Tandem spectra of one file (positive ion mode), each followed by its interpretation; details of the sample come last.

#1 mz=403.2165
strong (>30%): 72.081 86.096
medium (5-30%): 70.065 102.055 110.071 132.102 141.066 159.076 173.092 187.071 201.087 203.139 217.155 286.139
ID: C17H31N4O7+; most likely C17H30N4O7 as [M+H]+. No structure assigned. Class: Polypeptides. tR 81 s.
Peak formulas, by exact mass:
m/z 70.065 C4H8N+
m/z 72.081 C4H10N+
m/z 86.096 C5H12N+
m/z 102.055 C4H8NO2+
m/z 110.071 C5H8N3+
m/z 132.102 C6H14NO2+
m/z 141.066 C6H9N2O2+
m/z 159.076 C6H11N2O3+
m/z 173.092 C7H13N2O3+
m/z 187.071 C7H11N2O4+
m/z 201.087 C8H13N2O4+
m/z 203.139 C9H19N2O3+
m/z 217.155 C10H21N2O3+ (loss of C7H10N2O4)
m/z 286.139 C12H20N3O5+ (loss of C5H11NO2)

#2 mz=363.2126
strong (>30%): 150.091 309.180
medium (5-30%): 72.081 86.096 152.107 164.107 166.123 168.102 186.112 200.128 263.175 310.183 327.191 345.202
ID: C16H31N2O7+; most likely C16H30N2O7 as [M+H]+. No structure assigned. tR 83 s.
Peak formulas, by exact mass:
m/z 72.081 C4H10N+
m/z 86.096 C5H12N+
m/z 150.091 C9H12NO+
m/z 152.107 C9H14NO+
m/z 164.107 C10H14NO+ (loss of C6H17NO6)
m/z 166.123 C10H16NO+ (loss of C6H15NO6)
m/z 168.102 C9H14NO2+ (loss of C7H17NO5)
m/z 186.112 C9H16NO3+ (loss of C7H15NO4)
m/z 200.128 C10H18NO3+ (loss of C6H13NO4)
m/z 263.175 C15H23N2O2+ (loss of CH8O5)
m/z 309.180 C16H25N2O4+ (loss of 3 H2O)
m/z 327.191 C16H27N2O5+ (loss of 2 H2O)
m/z 345.202 C16H29N2O6+ (loss of H2O)

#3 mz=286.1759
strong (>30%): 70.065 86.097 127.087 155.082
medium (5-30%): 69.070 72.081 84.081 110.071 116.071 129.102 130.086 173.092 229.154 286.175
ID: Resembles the [M+H]+ spectrum of diprotin A (CCC(C)C(N)C(=O)N1CCCC1C(=O)NC(C(=O)O)C(C)CC, m/z 342.2387); the precursor differs by -C4H8. Formula C13H23N3O4, [M+H]+. The formula is firmer than the structure. tR 83 s.
Peak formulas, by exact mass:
m/z 70.065 C4H8N+
m/z 72.081 C4H10N+
m/z 84.081 C5H10N+
m/z 86.097 C5H12N+
m/z 116.071 C5H10NO2+ (loss of C8H14N2O2)
m/z 127.087 C6H11N2O+ (loss of C7H13NO3)
m/z 129.102 C6H13N2O+ (loss of C7H11NO3)
m/z 155.082 C7H11N2O2+ (loss of C6H13NO2)
m/z 173.092 C7H13N2O3+ (loss of C6H11NO)
m/z 229.154 C11H21N2O3+ (loss of C2H3NO)
m/z 286.175 precursor

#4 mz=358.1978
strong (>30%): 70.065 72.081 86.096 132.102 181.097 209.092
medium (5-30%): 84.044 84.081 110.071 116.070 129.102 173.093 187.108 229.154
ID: C16H28N3O6+; most likely C16H27N3O6 as [M+H]+. No structure assigned. Class: Carboxylic acids and derivatives. tR 84 s.
Ranked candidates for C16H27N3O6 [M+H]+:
Pro-Glu-Ile, CCC(C)C(NC(=O)C(CCC(=O)O)NC(=O)C1CCCN1)C(=O)O: 12%
Glu-Ile-Pro, CCC(C)C(NC(=O)C(N)CCC(=O)O)C(=O)N1CCCC1C(=O)O: 3%
none of these: 85%
Peak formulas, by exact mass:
m/z 70.065 C4H8N+
m/z 72.081 C4H10N+
m/z 84.044 C4H6NO+
m/z 84.081 C5H10N+
m/z 86.096 C5H12N+
m/z 110.071 C5H8N3+
m/z 116.070 C5H10NO2+
m/z 129.102 C6H13N2O+
m/z 132.102 C6H14NO2+
m/z 173.093 C7H13N2O3+ (loss of C9H15NO3)
m/z 181.097 C9H13N2O2+ (loss of C7H15NO4)
m/z 187.108 C8H15N2O3+ (loss of C8H13NO3)
m/z 209.092 C10H13N2O3+ (loss of C6H15NO3)
m/z 229.154 C11H21N2O3+ (loss of C5H7NO3)

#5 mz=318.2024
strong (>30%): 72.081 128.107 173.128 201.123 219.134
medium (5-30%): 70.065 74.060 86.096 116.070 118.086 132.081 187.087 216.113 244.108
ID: C14H28N3O5+; most likely C14H27N3O5 as [M+H]+. No structure assigned. tR 87 s.
Ranked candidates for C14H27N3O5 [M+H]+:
Val-Thr-Val, CC(C)C(N)C(=O)NC(C(=O)NC(C(=O)O)C(C)C)C(C)O: 49%
none of these: 51%
Peak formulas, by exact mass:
m/z 70.065 C4H8N+
m/z 72.081 C4H10N+
m/z 74.060 C3H8NO+
m/z 86.096 C5H12N+
m/z 116.070 C5H10NO2+
m/z 118.086 C5H12NO2+
m/z 128.107 C7H14NO+ (loss of C7H14N2O4)
m/z 132.081 C9H10N+ (loss of C5H18N2O5)
m/z 173.128 C8H17N2O2+ (loss of C6H11NO3)
m/z 187.087 C11H11N2O+ (loss of C3H17NO4)
m/z 201.123 C9H17N2O3+ (loss of C5H11NO2)
m/z 216.113 C12H14N3O+ (loss of C2H14O4)
m/z 219.134 C9H19N2O4+ (loss of C5H9NO)

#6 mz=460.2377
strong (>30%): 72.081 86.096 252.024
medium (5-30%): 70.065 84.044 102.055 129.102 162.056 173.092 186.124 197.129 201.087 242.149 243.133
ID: Composition C19H34N5O8+; not identified further. tR 96 s.
Peak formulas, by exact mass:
m/z 70.065 C4H8N+
m/z 72.081 C4H10N+
m/z 84.044 C4H6NO+
m/z 86.096 C5H12N+
m/z 102.055 C4H8NO2+
m/z 129.102 C6H13N2O+
m/z 162.056 C9H8NO2+
m/z 173.092 C7H13N2O3+
m/z 186.124 C8H16N3O2+
m/z 197.129 C10H17N2O2+
m/z 201.087 C8H13N2O4+
m/z 242.149 C11H20N3O3+
m/z 243.133 C11H19N2O4+
m/z 252.024 C9H6N3O6+

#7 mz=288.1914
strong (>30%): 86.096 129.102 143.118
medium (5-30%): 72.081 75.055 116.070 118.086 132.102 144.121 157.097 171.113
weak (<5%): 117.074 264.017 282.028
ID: C13H26N3O4+; most likely C13H25N3O4 as [M+H]+. No structure assigned. tR 102 s.
Ranked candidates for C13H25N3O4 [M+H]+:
Gly-Ile-Val, CCC(C)C(NC(=O)CN)C(=O)NC(C(=O)O)C(C)C: 23%
Gly-Leu-Val, CC(C)CC(NC(=O)CN)C(=O)NC(C(=O)O)C(C)C: 7%
none of these: 70%
Peak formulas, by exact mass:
m/z 72.081 C4H10N+
m/z 75.055 C2H7N2O+
m/z 86.096 C5H12N+
m/z 116.070 C5H10NO2+ (loss of C8H16N2O2)
m/z 118.086 C5H12NO2+ (loss of C8H14N2O2)
m/z 129.102 C6H13N2O+ (loss of C7H13NO3)
m/z 132.102 C6H14NO2+ (loss of C7H12N2O2)
m/z 143.118 C7H15N2O+ (loss of C6H11NO3)
m/z 157.097 C7H13N2O2+ (loss of C6H13NO2)
m/z 171.113 C8H15N2O2+ (loss of C5H11NO2)

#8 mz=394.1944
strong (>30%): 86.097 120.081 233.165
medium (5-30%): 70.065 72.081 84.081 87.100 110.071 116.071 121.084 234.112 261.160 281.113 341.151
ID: C19H28N3O6+; most likely C19H27N3O6 as [M+H]+. No structure assigned. Class: Carboxylic acids and derivatives. tR 112 s.
Ranked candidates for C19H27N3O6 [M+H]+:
Ile-Phe-Asp, CCC(C)C(N)C(=O)NC(Cc1ccccc1)C(=O)NC(CC(=O)O)C(=O)O: 51%
Leu-Phe-Asp, CC(C)CC(N)C(=O)NC(Cc1ccccc1)C(=O)NC(CC(=O)O)C(=O)O: 9%
none of these: 40%
Peak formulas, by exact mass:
m/z 70.065 C4H8N+
m/z 72.081 C4H10N+
m/z 84.081 C5H10N+
m/z 86.097 C5H12N+
m/z 110.071 C5H8N3+
m/z 116.071 C5H10NO2+
m/z 233.165 C14H21N2O+ (loss of C5H7NO5)
m/z 234.112 C13H16NO3+ (loss of C6H12N2O3)
m/z 261.160 C15H21N2O2+ (loss of C4H7NO4)
m/z 281.113 C13H17N2O5+ (loss of C6H11NO)
m/z 341.151 C19H21N2O4+ (loss of 2 H2O + NH3)

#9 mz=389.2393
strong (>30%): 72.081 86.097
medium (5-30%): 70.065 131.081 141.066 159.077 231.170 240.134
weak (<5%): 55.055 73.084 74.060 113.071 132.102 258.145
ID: C17H33N4O6+; most likely C17H32N4O6 as [M+H]+. No structure assigned. tR 112 s.
Peak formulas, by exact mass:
m/z 70.065 C4H8N+
m/z 72.081 C4H10N+
m/z 74.060 C3H8NO+
m/z 86.097 C5H12N+
m/z 131.081 C5H11N2O2+
m/z 132.102 C6H14NO2+
m/z 141.066 C6H9N2O2+
m/z 159.077 C6H11N2O3+
m/z 231.170 C11H23N2O3+ (loss of C6H10N2O3)
m/z 240.134 C11H18N3O3+ (loss of C6H15NO3)

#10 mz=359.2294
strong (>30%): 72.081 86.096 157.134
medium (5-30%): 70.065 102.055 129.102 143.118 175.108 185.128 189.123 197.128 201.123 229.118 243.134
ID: C16H31N4O5+; most likely C16H30N4O5 as [M+H]+. No structure assigned. tR 116 s.
Peak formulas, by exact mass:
m/z 70.065 C4H8N+
m/z 72.081 C4H10N+
m/z 86.096 C5H12N+
m/z 102.055 C4H8NO2+
m/z 129.102 C6H13N2O+
m/z 143.118 C7H15N2O+
m/z 157.134 C8H17N2O+
m/z 175.108 C7H15N2O3+ (loss of C9H16N2O2)
m/z 185.128 C9H17N2O2+ (loss of C7H14N2O3)
m/z 189.123 C8H17N2O3+ (loss of C8H14N2O2)
m/z 197.128 C10H17N2O2+ (loss of C6H14N2O3)
m/z 201.123 C9H17N2O3+ (loss of C7H14N2O2)
m/z 229.118 C10H17N2O4+ (loss of C6H14N2O)
m/z 243.134 C11H19N2O4+ (loss of C5H12N2O)

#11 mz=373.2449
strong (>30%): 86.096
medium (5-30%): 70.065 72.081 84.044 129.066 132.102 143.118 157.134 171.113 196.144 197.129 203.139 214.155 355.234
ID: C17H33N4O5+; most likely C17H32N4O5 as [M+H]+. No structure assigned. tR 122 s.
Peak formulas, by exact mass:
m/z 70.065 C4H8N+
m/z 72.081 C4H10N+
m/z 84.044 C4H6NO+
m/z 86.096 C5H12N+
m/z 129.066 C5H9N2O2+
m/z 132.102 C6H14NO2+
m/z 143.118 C7H15N2O+
m/z 157.134 C8H17N2O+
m/z 171.113 C8H15N2O2+
m/z 196.144 C10H18N3O+ (loss of C7H15NO4)
m/z 197.129 C10H17N2O2+ (loss of C7H16N2O3)
m/z 203.139 C9H19N2O3+ (loss of C8H14N2O2)
m/z 214.155 C10H20N3O2+ (loss of C7H13NO3)
m/z 355.234 C17H31N4O4+ (loss of H2O)

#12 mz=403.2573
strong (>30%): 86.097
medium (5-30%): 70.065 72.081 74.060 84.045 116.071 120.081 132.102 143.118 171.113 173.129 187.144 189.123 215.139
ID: C18H35N4O6+; most likely C18H34N4O6 as [M+H]+. No structure assigned. Class: Polypeptides. tR 127 s.
Peak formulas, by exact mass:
m/z 70.065 C4H8N+
m/z 72.081 C4H10N+
m/z 74.060 C3H8NO+
m/z 84.045 C4H6NO+
m/z 86.097 C5H12N+
m/z 116.071 C5H10NO2+
m/z 132.102 C6H14NO2+
m/z 143.118 C7H15N2O+
m/z 171.113 C8H15N2O2+
m/z 173.129 C8H17N2O2+
m/z 187.144 C9H19N2O2+
m/z 189.123 C8H17N2O3+
m/z 215.139 C10H19N2O3+ (loss of C8H16N2O3)

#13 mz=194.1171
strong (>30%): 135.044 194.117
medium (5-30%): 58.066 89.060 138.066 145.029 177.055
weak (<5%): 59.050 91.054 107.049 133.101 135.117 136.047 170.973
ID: Composition C11H16NO2+; not identified further. tR 157 s.
Ranked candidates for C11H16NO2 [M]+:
(4-carboxyphenyl)methyl-trimethylazanium, C[N+](C)(C)Cc1ccc(C(=O)O)cc1: 15%
none of these: 85%
Peak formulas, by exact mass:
m/z 58.066 C3H8N+ (loss of C8H8O2)
m/z 59.050 C3H7O+ (loss of C8H9NO)
m/z 91.054 C7H7+ (loss of C4H9NO2)
m/z 107.049 C7H7O+ (loss of C4H9NO)
m/z 135.044 C8H7O2+ (loss of C3H9N)
m/z 135.117 C10H15+ (loss of CHNO2)
m/z 194.117 precursor

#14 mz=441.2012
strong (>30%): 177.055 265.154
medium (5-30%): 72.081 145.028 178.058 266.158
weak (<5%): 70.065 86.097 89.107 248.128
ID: [M+H]+ of C24H28N2O6. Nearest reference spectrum Diferuloyl putrescine, C(CCNC(=O)C=Cc1ccc(O)c(OC)c1)CNC(=O)C=Cc1ccc(O)c(OC)c1; the fit is partial, so an isomer is as likely. (Benzenoids > Phenols). tR 180 s.
Peak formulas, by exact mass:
m/z 145.028 C9H5O2+
m/z 177.055 C10H9O3+
m/z 248.128 C14H18NO3+ (loss of C10H11NO3)
m/z 265.154 C14H21N2O3+ (loss of C10H8O3)

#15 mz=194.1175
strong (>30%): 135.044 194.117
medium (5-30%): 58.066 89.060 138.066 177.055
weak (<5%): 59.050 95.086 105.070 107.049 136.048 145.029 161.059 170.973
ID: Composition C11H16NO2+; not identified further. tR 182 s.
Ranked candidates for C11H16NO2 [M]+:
(4-carboxyphenyl)methyl-trimethylazanium, C[N+](C)(C)Cc1ccc(C(=O)O)cc1: 15%
none of these: 85%
Peak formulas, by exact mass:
m/z 58.066 C3H8N+ (loss of C8H8O2)
m/z 59.050 C3H7O+ (loss of C8H9NO)
m/z 95.086 C7H11+ (loss of C4H5NO2)
m/z 105.070 C8H9+ (loss of C3H7NO2)
m/z 107.049 C7H7O+ (loss of C4H9NO)
m/z 135.044 C8H7O2+ (loss of C3H9N)
m/z 194.117 precursor

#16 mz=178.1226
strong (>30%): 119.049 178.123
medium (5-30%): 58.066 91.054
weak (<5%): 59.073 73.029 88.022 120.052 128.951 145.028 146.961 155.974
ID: Composition C11H16NO+; not identified further. Class: Benzene and substituted derivatives. tR 183 s.
Ranked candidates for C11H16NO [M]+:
(3-formylphenyl)methyl-trimethylazanium, C[N+](C)(C)Cc1cccc(C=O)c1: 34%
(2-formylphenyl)methyl-trimethylazanium, C[N+](C)(C)Cc1ccccc1C=O: 27%
trimethyl(phenacyl)azanium, C[N+](C)(C)CC(=O)c1ccccc1: 16%
(4-formylphenyl)methyl-trimethylazanium, C[N+](C)(C)Cc1ccc(C=O)cc1: 4%
none of these: 19%
Peak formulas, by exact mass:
m/z 58.066 C3H8N+ (loss of C8H8O)
m/z 91.054 C7H7+ (loss of C4H9NO)
m/z 119.049 C8H7O+ (loss of C3H9N)
m/z 178.123 precursor

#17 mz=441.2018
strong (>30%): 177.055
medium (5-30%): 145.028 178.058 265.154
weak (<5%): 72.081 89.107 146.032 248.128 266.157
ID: Putatively Diferuloyl putrescine (C24H28N2O6, [M+H]+): O(C)c1cc(C=CC(=O)NCCCCNC(=O)C=Cc2ccc(O)c(OC)c2)ccc1O No standard was run, so an isomer is possible. (Benzenoids / Phenols). tR 190 s.
Peak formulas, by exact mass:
m/z 145.028 C9H5O2+
m/z 177.055 C10H9O3+ feruloyl acylium
m/z 248.128 C14H18NO3+ (loss of C10H11NO3)
m/z 265.154 C14H21N2O3+ (loss of C10H8O3)

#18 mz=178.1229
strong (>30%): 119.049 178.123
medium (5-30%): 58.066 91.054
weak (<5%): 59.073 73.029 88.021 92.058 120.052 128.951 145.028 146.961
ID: Composition C11H16NO+; not identified further. Class: Benzene and substituted derivatives. tR 193 s.
Ranked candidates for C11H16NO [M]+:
(3-formylphenyl)methyl-trimethylazanium, C[N+](C)(C)Cc1cccc(C=O)c1: 34%
(2-formylphenyl)methyl-trimethylazanium, C[N+](C)(C)Cc1ccccc1C=O: 27%
trimethyl(phenacyl)azanium, C[N+](C)(C)CC(=O)c1ccccc1: 16%
(4-formylphenyl)methyl-trimethylazanium, C[N+](C)(C)Cc1ccc(C=O)cc1: 4%
none of these: 19%
Peak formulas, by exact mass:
m/z 58.066 C3H8N+ (loss of C8H8O)
m/z 91.054 C7H7+ (loss of C4H9NO)
m/z 119.049 C8H7O+ (loss of C3H9N)
m/z 178.123 precursor

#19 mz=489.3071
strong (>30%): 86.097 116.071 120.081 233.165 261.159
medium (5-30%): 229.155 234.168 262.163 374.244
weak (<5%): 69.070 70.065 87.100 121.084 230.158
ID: C26H41N4O5+; most likely C26H40N4O5 as [M+H]+. No structure assigned. Class: Polypeptides. tR 197 s.
Ranked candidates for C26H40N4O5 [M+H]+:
CCC(C)C(N)C(=O)NC(Cc1ccccc1)C(=O)NC(C(=O)N1CCCC1C(=O)O)C(C)CC (in silico): 9%
CCC(C)C(N)C(=O)NC(Cc1ccccc1)C(=O)NC(CC(C)C)C(=O)N1CCCC1C(=O)O (in silico): 3%
CCC(C)C(NC(=O)C(Cc1ccccc1)NC(=O)C(N)CC(C)C)C(=O)N1CCCC1C(=O)O (in silico): 3%
none of these: 85%
Peak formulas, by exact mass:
m/z 70.065 C4H8N+
m/z 86.097 C5H12N+
m/z 116.071 C5H10NO2+
m/z 229.155 C11H21N2O3+
m/z 233.165 C14H21N2O+
m/z 261.159 C15H21N2O2+
m/z 374.244 C21H32N3O3+ (loss of C5H9NO2)

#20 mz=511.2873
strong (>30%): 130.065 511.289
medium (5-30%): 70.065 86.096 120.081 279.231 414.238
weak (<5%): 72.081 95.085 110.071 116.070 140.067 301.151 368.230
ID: C26H40N4NaO5+; most likely C26H40N4O5 as [M+Na]+. No structure assigned. Class: Polypeptides. Another ion of the same compound would help confirm this. tR 199 s.
Peak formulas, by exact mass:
m/z 70.065 C4H8N+
m/z 72.081 C4H10N+
m/z 86.096 C5H12N+
m/z 130.065 C9H8N+
m/z 279.231 C18H31O2+
m/z 511.289 precursor

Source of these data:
Source: Mus musculus
Instrument: Q Exactive
Strain: C57BL/6N
Material: feces
Method: C18 UHPLC, Q Exactive, positive mode
Data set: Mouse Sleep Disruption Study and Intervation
